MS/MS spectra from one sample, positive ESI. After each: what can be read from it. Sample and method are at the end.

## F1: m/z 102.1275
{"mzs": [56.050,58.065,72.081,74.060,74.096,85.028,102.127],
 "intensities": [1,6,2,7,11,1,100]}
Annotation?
Fragments: 74.096 C4H12N+, 72.081 C4H10N+, 58.065 C3H8N+. Likely formula C6H15N ([M+H]+, ion C6H16N+). Class: Organonitrogen compounds. (p = 0.95). Observed at 1513 s.
Ranked candidates for C6H15N [M+H]+: 0.43 Triethylamine, CCN(CC)CC | 0.57 none of these

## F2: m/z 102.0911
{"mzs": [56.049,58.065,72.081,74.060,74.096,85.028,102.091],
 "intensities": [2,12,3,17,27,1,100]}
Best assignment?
Peaks explained: 74.096 C4H12N+, 74.060 C3H8NO+, 72.081 C4H10N+, 58.065 C3H8N+, 56.049 C3H6N+. Ion formula C5H12NO+; adduct and structure open. (p = 1.00). Observed at 1513 s.

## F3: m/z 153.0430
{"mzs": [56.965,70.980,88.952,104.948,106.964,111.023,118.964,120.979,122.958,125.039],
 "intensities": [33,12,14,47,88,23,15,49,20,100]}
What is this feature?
No confident match or formula. Observed at 1515 s.

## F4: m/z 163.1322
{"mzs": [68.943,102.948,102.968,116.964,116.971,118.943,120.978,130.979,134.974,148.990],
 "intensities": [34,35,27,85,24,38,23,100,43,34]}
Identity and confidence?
Unassigned. Observed at 1516 s.

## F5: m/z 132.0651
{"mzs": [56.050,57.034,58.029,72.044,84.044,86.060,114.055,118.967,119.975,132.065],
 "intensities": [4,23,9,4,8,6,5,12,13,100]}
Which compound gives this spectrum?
Ion formula C5H10NO3+; adduct and structure open. (p = 0.99). Observed at 1512 s.
Ranked candidates for C5H9NO3 [M+H]+: 0.14 [2-(hydroxymethyl)-4,5-dihydro-1,3-oxazol-4-yl]methanol, OCC1=NC(CO)CO1 | 0.10 2-(hydroxymethyl)-3,4-dihydro-2H-pyrrole-3,4-diol, OCC1N=CC(O)C1O | 0.05 [4-(hydroxymethyl)-5H-1,3-oxazol-4-yl]methanol, OCC1(CO)COC=N1 | 0.71 none of these

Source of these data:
Instrument: Q Exactive HF
Study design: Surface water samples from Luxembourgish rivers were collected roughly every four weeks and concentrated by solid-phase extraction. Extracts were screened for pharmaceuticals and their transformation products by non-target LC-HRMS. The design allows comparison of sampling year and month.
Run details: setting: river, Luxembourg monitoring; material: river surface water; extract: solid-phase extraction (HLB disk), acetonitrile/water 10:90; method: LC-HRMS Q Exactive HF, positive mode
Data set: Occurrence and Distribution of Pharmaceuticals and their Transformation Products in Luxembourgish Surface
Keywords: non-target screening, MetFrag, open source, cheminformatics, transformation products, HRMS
